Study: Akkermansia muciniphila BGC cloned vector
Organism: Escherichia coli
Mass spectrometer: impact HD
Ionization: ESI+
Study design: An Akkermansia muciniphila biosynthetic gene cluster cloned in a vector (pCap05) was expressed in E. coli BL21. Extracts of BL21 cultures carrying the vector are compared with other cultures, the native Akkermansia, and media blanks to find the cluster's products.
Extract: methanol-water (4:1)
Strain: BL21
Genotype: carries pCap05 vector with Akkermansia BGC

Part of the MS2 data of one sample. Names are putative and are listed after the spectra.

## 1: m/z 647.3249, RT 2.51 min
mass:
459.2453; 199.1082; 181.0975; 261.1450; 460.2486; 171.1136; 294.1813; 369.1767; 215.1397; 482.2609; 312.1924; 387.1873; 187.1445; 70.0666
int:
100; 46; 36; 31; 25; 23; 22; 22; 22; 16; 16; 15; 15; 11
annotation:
-; C9H15N2O3+; C9H13N2O2+; C11H21N2O5+; -; C8H15N2O2+; -; C15H29O10+; C10H19N2O3+; C21H40NO11+ (C6H7N5O lost); C15H26N3O4+; C15H31O11+; C9H19N2O2+; -
## 2: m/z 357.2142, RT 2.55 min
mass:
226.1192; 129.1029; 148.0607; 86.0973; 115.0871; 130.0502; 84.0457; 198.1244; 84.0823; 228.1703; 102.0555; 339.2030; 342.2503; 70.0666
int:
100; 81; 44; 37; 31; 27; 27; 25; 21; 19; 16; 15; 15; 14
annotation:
C10H16N3O3+ (C6H13NO2 lost); C6H13N2O+; C5H10NO4+; C5H12N+; C5H11N2O+; C5H8NO3+; C4H6NO+; C9H16N3O2+ (C7H13NO3 lost); -; -; C4H8NO2+; C16H27N4O4+ (H2O lost); -; -
## 3: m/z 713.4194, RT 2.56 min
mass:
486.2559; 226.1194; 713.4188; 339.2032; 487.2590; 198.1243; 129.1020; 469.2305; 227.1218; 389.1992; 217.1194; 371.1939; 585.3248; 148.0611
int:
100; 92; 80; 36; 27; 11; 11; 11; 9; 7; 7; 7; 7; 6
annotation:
-; C10H16N3O3+; C32H57N8O10+ (precursor); -; -; C9H16N3O2+; C6H13N2O+; C21H33N4O8+; -; -; C9H17N2O4+; -; C26H45N6O9+ (C6H12N2O lost); C5H10NO4+
## 4: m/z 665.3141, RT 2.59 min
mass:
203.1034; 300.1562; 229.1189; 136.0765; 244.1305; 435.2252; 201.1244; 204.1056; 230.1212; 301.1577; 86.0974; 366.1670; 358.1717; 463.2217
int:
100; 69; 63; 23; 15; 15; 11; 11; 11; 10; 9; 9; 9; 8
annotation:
C8H15N2O4+; C13H22N3O5+; C10H17N2O4+; C8H10NO+; C10H18N3O4+; -; C9H17N2O3+; -; -; -; C5H12N+; C17H24N3O6+; C13H28NO10+; -
## 5: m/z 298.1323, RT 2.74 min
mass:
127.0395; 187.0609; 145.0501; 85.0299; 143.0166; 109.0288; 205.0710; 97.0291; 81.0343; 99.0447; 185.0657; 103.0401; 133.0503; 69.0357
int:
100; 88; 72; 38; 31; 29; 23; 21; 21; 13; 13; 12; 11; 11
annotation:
C6H7O3+ (C5H17NO3S lost); C8H11O5+ (C3H13NOS lost); C6H9O4+ (C5H15NO2S lost); -; C6H7O2S+ (C5H17NO4 lost); C6H5O2+ (C5H19NO4S lost); C8H13O6+ (C3H11NS lost); C5H5O2+; C5H5O+; C5H7O2+ (C6H17NO4S lost); -; C4H7O3+ (C7H17NO3S lost); C5H9O4+ (C6H15NO2S lost); -
## 6: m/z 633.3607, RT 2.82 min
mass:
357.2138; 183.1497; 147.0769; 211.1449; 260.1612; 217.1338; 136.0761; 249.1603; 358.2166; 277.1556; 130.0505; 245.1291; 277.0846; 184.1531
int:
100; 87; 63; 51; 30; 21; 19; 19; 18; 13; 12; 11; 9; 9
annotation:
C16H29N4O5+; C10H19N2O+; C5H11N2O3+; C11H19N2O2+; C11H22N3O4+; C13H17N2O+; C8H10NO+; C14H21N2O2+; -; C15H21N2O3+; C5H8NO3+; C14H17N2O2+; -; -
## 7: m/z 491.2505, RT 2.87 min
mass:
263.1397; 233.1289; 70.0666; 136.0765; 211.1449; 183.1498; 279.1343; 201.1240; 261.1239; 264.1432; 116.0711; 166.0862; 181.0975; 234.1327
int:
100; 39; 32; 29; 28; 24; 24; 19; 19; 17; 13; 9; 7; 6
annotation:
C14H19N2O3+; C13H17N2O2+; -; C8H10NO+; C11H19N2O2+; C10H19N2O+; C14H19N2O4+; C9H17N2O3+; C14H17N2O3+; -; C5H10NO2+; C9H12NO2+; C9H13N2O2+; -
## 8: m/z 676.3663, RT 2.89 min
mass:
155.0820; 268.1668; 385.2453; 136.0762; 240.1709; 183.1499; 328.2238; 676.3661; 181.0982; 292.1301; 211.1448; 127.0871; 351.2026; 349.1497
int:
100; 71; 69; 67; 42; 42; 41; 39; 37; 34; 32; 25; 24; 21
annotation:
C7H11N2O2+; C13H22N3O3+; -; C8H10NO+; C12H22N3O2+; C10H19N2O+; C16H30N3O4+; C32H50N7O9+ (precursor); C9H13N2O2+; C14H18N3O4+; C11H19N2O2+; C6H11N2O+; C16H31O8+; -
## 9: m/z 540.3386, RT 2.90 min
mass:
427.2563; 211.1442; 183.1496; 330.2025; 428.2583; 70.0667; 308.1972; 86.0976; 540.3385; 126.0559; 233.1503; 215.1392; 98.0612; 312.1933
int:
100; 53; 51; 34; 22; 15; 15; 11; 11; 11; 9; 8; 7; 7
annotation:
C20H35N4O6+ (C6H11NO lost); -; C10H19N2O+; C15H28N3O5+; -; -; C16H26N3O3+; C5H12N+; C26H46N5O7+ (precursor); C6H8NO2+; C10H21N2O4+; C10H19N2O3+; C5H8NO+; C15H26N3O4+
## 10: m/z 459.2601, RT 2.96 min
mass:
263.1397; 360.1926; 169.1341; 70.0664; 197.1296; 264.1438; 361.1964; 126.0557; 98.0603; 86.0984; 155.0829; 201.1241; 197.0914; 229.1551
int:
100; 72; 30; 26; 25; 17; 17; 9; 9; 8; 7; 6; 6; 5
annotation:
C14H19N2O3+ (C10H16N2O2 lost); C19H26N3O4+ (C5H9NO lost); C9H17N2O+; C4H8N+; C10H17N2O2+; -; -; C6H8NO2+; C5H8NO+; -; C7H11N2O2+; C9H17N2O3+; -; C11H21N2O3+
## 11: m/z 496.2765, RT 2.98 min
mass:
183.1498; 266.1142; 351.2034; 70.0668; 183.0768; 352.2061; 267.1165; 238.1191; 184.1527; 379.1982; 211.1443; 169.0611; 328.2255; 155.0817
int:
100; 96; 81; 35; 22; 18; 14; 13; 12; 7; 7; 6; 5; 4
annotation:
C10H19N2O+; C12H16N3O4+; C17H27N4O4+ (C6H11NO3 lost); -; C8H11N2O3+; -; -; C11H16N3O3+; -; C18H27N4O5+ (C5H11NO2 lost); C11H19N2O2+; C7H9N2O3+; C16H30N3O4+ (C7H8N2O3 lost); C7H11N2O2+
## 12: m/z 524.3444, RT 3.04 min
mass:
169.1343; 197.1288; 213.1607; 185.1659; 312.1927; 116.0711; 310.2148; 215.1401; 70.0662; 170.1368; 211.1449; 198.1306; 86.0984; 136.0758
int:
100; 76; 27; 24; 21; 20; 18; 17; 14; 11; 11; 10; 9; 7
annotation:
C9H17N2O+; C10H17N2O2+; C11H21N2O2+; C10H21N2O+; C15H26N3O4+; C5H10NO2+; C16H28N3O3+; C10H19N2O3+; C4H8N+; -; C11H19N2O2+; -; -; C8H10NO+
## 13: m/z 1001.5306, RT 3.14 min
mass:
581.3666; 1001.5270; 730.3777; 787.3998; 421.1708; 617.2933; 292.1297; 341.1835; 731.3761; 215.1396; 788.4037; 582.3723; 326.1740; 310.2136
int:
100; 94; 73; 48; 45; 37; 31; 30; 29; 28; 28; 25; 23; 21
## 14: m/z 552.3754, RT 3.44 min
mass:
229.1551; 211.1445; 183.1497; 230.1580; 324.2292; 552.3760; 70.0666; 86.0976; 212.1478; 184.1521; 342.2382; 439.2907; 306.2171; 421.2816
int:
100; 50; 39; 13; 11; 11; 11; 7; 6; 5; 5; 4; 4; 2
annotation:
C11H21N2O3+; C11H19N2O2+; C10H19N2O+; -; C17H30N3O3+; C28H50N5O6+ (precursor); -; C5H12N+; -; -; -; -; -; -
## 15: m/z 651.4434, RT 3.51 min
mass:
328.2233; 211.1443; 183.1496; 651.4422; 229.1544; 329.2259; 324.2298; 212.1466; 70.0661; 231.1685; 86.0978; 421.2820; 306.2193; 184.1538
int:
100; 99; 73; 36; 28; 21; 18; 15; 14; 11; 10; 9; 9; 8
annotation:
-; C11H19N2O2+; C10H19N2O+; C33H59N6O7+ (precursor); -; -; C17H30N3O3+; -; C4H8N+; -; C5H12N+; C22H37N4O4+; C17H28N3O2+; -
## 16: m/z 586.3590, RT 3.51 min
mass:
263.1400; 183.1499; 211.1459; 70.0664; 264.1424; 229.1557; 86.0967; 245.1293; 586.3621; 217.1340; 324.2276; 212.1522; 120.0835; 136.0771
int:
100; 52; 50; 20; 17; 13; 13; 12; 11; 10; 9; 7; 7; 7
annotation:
C14H19N2O3+; C10H19N2O+; C11H19N2O2+; C4H8N+; -; C11H21N2O3+; C5H12N+; C14H17N2O2+; C31H48N5O6+ (precursor); C13H17N2O+; -; -; -; C8H10NO+
## 17: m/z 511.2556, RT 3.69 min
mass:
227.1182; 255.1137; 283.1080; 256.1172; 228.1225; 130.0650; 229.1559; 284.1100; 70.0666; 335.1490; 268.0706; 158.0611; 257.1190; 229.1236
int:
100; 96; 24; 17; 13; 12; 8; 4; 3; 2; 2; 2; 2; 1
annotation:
C14H15N2O+; C15H15N2O2+; C16H15N2O3+; -; -; C9H8N+; C11H21N2O3+; -; -; -; -; -; -; -
## 18: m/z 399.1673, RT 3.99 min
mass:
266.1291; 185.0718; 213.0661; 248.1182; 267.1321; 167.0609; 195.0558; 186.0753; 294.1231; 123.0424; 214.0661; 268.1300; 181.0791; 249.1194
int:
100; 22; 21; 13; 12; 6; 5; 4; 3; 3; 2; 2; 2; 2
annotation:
C16H16N3O+ (C4H7NO4 lost); C11H9N2O+; C12H9N2O2+ (C8H14N2O3 lost); -; -; C11H7N2+; C12H7N2O+; -; -; -; -; -; -; -
## 19: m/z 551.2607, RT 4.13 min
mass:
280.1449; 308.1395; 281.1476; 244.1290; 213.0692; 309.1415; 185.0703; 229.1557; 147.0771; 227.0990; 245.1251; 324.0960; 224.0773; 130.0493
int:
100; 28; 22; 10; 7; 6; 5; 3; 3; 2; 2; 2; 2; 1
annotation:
C17H18N3O+; -; -; -; -; -; -; -; -; -; -; -; -; -
## 20: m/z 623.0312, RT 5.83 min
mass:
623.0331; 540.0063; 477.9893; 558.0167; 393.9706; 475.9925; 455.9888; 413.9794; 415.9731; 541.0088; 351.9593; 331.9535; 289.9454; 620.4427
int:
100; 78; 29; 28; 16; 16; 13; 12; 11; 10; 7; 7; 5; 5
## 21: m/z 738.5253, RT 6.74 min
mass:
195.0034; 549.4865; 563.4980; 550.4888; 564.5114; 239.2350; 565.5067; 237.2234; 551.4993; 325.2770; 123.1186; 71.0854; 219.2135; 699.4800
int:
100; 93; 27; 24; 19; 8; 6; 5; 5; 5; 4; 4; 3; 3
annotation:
-; -; -; -; -; -; -; C16H29O+; -; -; -; -; -; -

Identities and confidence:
1 (647.3249): C27H47N6O12+; most likely C27H46N6O12 as [M+H]+. No structure assigned. Estimated probability 0.95.
2 (357.2142): C16H29N4O5+; most likely C16H28N4O5 as [M+H]+. No structure assigned. Estimated probability 0.90.
Ranked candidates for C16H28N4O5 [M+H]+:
Pro-Gln-Ile, CCC(C)C(NC(=O)C(CCC(N)=O)NC(=O)C1CCCN1)C(=O)O (17%)
none of these (83%)
3 (713.4194): Composition C32H57N8O10+; not identified further. Estimated probability 0.98.
4 (665.3141): C30H45N6O11+; most likely C30H44N6O11 as [M+H]+. No structure assigned.
Ranked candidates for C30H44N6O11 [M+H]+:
CC(C)CC(N)C(=O)NC(CC(=O)O)C(=O)NC(C)C(=O)NC(Cc1ccc(O)cc1)C(=O)N1CCCC1C(=O)NC(CO)C(=O)O (in silico) (10%)
none of these (90%)
5 (298.1323): C11H24NO6S+; most likely C11H20O6S as [M+NH4]+. No structure assigned. Estimated probability 0.97.
6 (633.3607): C31H49N6O8+; most likely C31H48N6O8 as [M+H]+. No structure assigned. Class: Polypeptides.
7 (491.2505): C24H35N4O7+; most likely C24H34N4O7 as [M+H]+. No structure assigned.
Ranked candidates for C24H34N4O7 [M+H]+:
CC(C)C(NC(=O)C(N)CCC(=O)O)C(=O)N1CCCC1C(=O)NC(Cc1ccccc1)C(=O)O (in silico) (10%)
CCC(C)C(NC(=O)C(N)CC(=O)O)C(=O)N1CCCC1C(=O)NC(Cc1ccccc1)C(=O)O (7%)
none of these (83%)
8 (676.3663): C32H50N7O9+; most likely C32H49N7O9 as [M+H]+. No structure assigned. Estimated probability 0.93.
9 (540.3386): C26H46N5O7+; most likely C26H45N5O7 as [M+H]+. No structure assigned.
Ranked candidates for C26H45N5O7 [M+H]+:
CCC(C)C(N)C(=O)N1CCCC1C(=O)N1CCCC1C(=O)NC(CC(C)C)C(=O)NC(C(=O)O)C(C)O (46%)
CCC(C)C(N)C(=O)N1CCCC1C(=O)N1CCCC1C(=O)NC(C(=O)NC(C(=O)O)C(C)O)C(C)CC (in silico) (4%)
CC(C)CC(N)C(=O)N1CCCC1C(=O)N1CCCC1C(=O)NC(CC(C)C)C(=O)NC(C(=O)O)C(C)O (in silico) (3%)
none of these (47%)
10 (459.2601): C24H35N4O5+; most likely C24H34N4O5 as [M+H]+. No structure assigned. Estimated probability 0.97.
Ranked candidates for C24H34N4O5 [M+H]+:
CC(C)C(N)C(=O)N1CCCC1C(=O)N1CCCC1C(=O)NC(Cc1ccccc1)C(=O)O (in silico) (23%)
none of these (77%)
11 (496.2765): C23H38N5O7+; most likely C23H37N5O7 as [M+H]+. No structure assigned. Estimated probability 0.99.
Ranked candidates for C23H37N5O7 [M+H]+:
CCC(C)C(NC(=O)C1CCCN1C(=O)CNC(=O)C1CCC(=O)N1)C(=O)NC(C(=O)O)C(C)C (in silico) (15%)
CC(C)CC(NC(=O)C1CCCN1C(=O)CNC(=O)C1CCC(=O)N1)C(=O)NC(C(=O)O)C(C)C (in silico) (4%)
none of these (81%)
12 (524.3444): C26H46N5O6+; most likely C26H45N5O6 as [M+H]+. No structure assigned. Class: Polypeptides. Estimated probability 0.97.
Ranked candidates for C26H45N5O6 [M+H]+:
CC(C)CC(NC(=O)C(N)C(C)C)C(=O)N1CCCC1C(=O)NC(C(=O)N1CCCC1C(=O)O)C(C)C (45%)
CCC(C)C(NC(=O)C(N)C(C)C)C(=O)N1CCCC1C(=O)NC(C(=O)N1CCCC1C(=O)O)C(C)C (in silico) (5%)
none of these (50%)
13 (1001.5306): No confident match or formula.
14 (552.3754): C28H50N5O6+; most likely C28H49N5O6 as [M+H]+. No structure assigned. Estimated probability 0.98.
Ranked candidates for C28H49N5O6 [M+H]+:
CC(C)CC(N)C(=O)N1CCCC1C(=O)NC(CC(C)C)C(=O)N1CCCC1C(=O)NC(CC(C)C)C(=O)O (33%)
CCC(C)C(N)C(=O)N1CCCC1C(=O)NC(C(=O)N1CCCC1C(=O)NC(C(=O)O)C(C)CC)C(C)CC (in silico) (10%)
none of these (57%)
15 (651.4434): C33H59N6O7+; most likely C33H58N6O7 as [M+H]+. No structure assigned.
16 (586.3590): C31H48N5O6+; most likely C31H47N5O6 as [M+H]+. No structure assigned.
Ranked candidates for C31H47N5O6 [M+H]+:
CC(C)CC(N)C(=O)N1CCCC1C(=O)NC(CC(C)C)C(=O)N1CCCC1C(=O)NC(Cc1ccccc1)C(=O)O (27%)
CCC(C)C(NC(=O)C1CCCN1C(=O)C(N)CC(C)C)C(=O)N1CCCC1C(=O)NC(Cc1ccccc1)C(=O)O (in silico) (6%)
CCC(C)C(N)C(=O)N1CCCC1C(=O)NC(CC(C)C)C(=O)N1CCCC1C(=O)NC(Cc1ccccc1)C(=O)O (in silico) (3%)
none of these (64%)
17 (511.2556): C27H35N4O6+; most likely C27H34N4O6 as [M+H]+. No structure assigned. Estimated probability 0.96.
18 (399.1673): C20H23N4O5+; most likely C20H22N4O5 as [M+H]+. No structure assigned.
Ranked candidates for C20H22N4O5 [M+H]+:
CC(C)C(NC(=O)c1cc2c(cn1)[nH]c1ccccc12)C(=O)NC(CO)C(=O)O (in silico) (21%)
none of these (79%)
19 (551.2607): C28H35N6O6+; most likely C28H34N6O6 as [M+H]+. No structure assigned.
20 (623.0312): No confident match or formula.
21 (738.5253): Lipid: PG 32:1 (C38H73O10P, [M+NH4]+). Sum composition; the individual chains are not resolved.
